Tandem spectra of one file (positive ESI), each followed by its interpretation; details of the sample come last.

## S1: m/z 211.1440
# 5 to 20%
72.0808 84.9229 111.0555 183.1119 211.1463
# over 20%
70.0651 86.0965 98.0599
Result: The ion is C11H19N2O2+. (p = 1.00). Retention time: 4 s. Collision energy 50.

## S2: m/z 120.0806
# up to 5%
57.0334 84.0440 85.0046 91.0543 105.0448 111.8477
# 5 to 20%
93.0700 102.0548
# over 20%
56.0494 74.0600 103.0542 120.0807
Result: The ion is C8H10N+. Possibly formed in the source. (p = 1.00). Retention time: 3 s. Collision energy 50.

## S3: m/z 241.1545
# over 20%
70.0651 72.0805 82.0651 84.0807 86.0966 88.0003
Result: Fragments: 72.0805 C4H10N+, 70.0651 C4H8N+. The ion is C12H21N2O3+. (p = 1.00). Retention time: 10 s. Collision energy 50.

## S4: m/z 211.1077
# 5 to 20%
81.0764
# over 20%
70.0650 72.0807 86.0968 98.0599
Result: The ion is C10H15N2O3+. (p = 0.99). Retention time: 12 s. Collision energy 50.

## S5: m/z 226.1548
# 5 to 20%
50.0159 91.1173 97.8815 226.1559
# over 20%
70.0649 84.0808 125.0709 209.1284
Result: Ion C11H20N3O2+, likely [M+H]+ of C11H19N3O2; structure open. (p = 0.80). Retention time: 4 s. Collision energy 50.
Structure candidates for C11H19N3O2 [M+H]+, most likely first: NCCCCC1NC(=O)C2CCCN2C1=O 0.30; not listed 0.70

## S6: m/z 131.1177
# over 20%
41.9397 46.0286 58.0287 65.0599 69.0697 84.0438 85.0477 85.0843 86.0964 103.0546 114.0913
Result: Ion C6H15N2O+, likely [M+H]+ of C6H14N2O; structure open. (p = 0.95). Retention time: 14 s. Collision energy 50.
Structure candidates for C6H14N2O [M+H]+, most likely first: N-(5-aminopentyl)formamide, NCCCCCNC=O 0.45; not listed 0.55

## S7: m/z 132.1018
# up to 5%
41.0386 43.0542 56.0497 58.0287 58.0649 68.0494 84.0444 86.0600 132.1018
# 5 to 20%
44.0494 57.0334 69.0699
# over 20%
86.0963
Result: Losses: CH2O2 (formic acid (or H2O + CO)) to 86.0963, C4H8O2 (C4H8O2) to 44.0494. Characteristic ions: 86.0963 leucine/isoleucine immonium. C6H13NO2, [M+H]+: Leucine or an isomer (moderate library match). CC(C)CC(N)C(=O)O Could also be Norleucine (CCCCC(N)C(=O)O). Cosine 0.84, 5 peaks. Retention time: 2 s. Collision energy 50.

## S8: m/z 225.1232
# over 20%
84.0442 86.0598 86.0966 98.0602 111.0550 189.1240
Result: The ion is C11H17N2O3+. (p = 0.99). Retention time: 15 s. Collision energy 50.

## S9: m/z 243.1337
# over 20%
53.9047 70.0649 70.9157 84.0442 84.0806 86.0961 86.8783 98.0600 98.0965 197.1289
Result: Fragments: 98.0965 C6H12N+, 98.0600 C5H8NO+, 86.0961 C5H12N+, 84.0806 C5H10N+, 84.0442 C4H6NO+, 70.0649 C4H8N+. The ion is C11H19N2O4+. (p = 0.99). Retention time: 4 s. Collision energy 50.

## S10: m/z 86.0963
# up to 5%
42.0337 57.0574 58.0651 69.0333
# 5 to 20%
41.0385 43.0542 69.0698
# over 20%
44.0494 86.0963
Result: Assigned ions: 69.0698 C5H9+, 44.0494 C2H6N+. The ion is C5H12N+. Possibly formed in the source. (p = 1.00). Retention time: 7 s. Collision energy 50.

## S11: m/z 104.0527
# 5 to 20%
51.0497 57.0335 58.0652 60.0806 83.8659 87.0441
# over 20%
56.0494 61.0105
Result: Peaks explained: 61.0105 C2H5S+, 58.0652 C3H8N+, 56.0494 C3H6N+. The ion is C4H10NS+. Possibly formed in the source. (p = 1.00). Retention time: 5 s. Collision energy 50.

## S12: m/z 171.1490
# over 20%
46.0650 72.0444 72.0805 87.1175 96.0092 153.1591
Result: Fragments: 72.0805 C4H10N+, 72.0444 C3H6NO+, 46.0650 C2H8N+. The ion is C9H19N2O+. (p = 0.90). Retention time: 15 s. Collision energy 50.

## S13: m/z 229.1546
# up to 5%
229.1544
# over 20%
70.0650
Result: The ion is C11H21N2O3+. (p = 0.94). Retention time: 2 s. Collision energy 50.
Structure candidates for C11H20N2O3 [M+H]+, most likely first: Pro-ile, CCC(C)C(NC(=O)C1CCCN1)C(=O)O 0.15; not listed 0.85

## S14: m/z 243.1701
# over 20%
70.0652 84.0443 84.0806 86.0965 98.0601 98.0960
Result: Assigned ions: 98.0960 C6H12N+, 98.0601 C5H8NO+, 84.0806 C5H10N+, 70.0652 C4H8N+. The ion is C12H23N2O3+. (p = 0.96). Retention time: 11 s. Collision energy 50.

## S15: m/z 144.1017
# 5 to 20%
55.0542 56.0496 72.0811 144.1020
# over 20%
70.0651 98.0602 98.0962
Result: Peaks explained: 98.0962 C6H12N+, 98.0602 C5H8NO+, 70.0651 C4H8N+. The ion is C7H14NO2+. (p = 1.00). Retention time: 6 s. Collision energy 50.

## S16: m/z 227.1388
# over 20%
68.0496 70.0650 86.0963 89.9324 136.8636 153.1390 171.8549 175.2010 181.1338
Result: Fragments: 181.1338 C10H17N2O+, 70.0650 C4H8N+. Ion C11H19N2O3+, likely [M+H]+ of C11H18N2O3; structure open. (p = 0.91). Retention time: 9 s. Collision energy 50.

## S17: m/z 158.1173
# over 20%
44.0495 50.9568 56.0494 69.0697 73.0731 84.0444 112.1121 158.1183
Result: Peaks explained: 112.1121 C7H14N+, 84.0444 C4H6NO+, 69.0697 C5H9+, 56.0494 C3H6N+. Ion C8H16NO2+, likely [M+H]+ of C8H15NO2; structure open. (p = 0.89). Retention time: 14 s. Collision energy 50.

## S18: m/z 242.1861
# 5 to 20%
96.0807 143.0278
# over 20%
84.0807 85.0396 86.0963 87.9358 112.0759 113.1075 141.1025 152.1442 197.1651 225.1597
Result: Ion C12H24N3O2+, likely [M+H]+ of C12H23N3O2; structure open. (p = 0.73). Retention time: 3 s. Collision energy 50.
Structure candidates for C12H23N3O2 [M+H]+, most likely first: 3-(4-aminobutyl)-6-(2-methylpropyl)piperazine-2,5-dione, CC(C)CC1NC(=O)C(CCCCN)NC1=O 0.34; 3-(4-aminobutyl)-6-[(2S)-butan-2-yl]piperazine-2,5-dione, CCC(C)C1NC(=O)C(CCCCN)NC1=O (in silico) 0.12; not listed 0.54

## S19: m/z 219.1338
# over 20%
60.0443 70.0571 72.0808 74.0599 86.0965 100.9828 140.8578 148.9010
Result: Main product ions: 86.0965 C5H12N+, 74.0599 C3H8NO+, 60.0443 C2H6NO+. Ion C9H19N2O4+, likely [M+H]+ of C9H18N2O4; structure open. (p = 0.96). Retention time: 3 s. Collision energy 50.

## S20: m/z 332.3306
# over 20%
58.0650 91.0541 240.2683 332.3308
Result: The ion is C23H42N+. (p = 1.00). Retention time: 16 s. Collision energy 50.

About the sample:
Sample origin: Escherichia coli
MS platform: Thermo Orbitrap Exploris 240
Sample: material: culture supernatant; dose: 4x MIC; strain: clinical isolate; time: 4 h
Project: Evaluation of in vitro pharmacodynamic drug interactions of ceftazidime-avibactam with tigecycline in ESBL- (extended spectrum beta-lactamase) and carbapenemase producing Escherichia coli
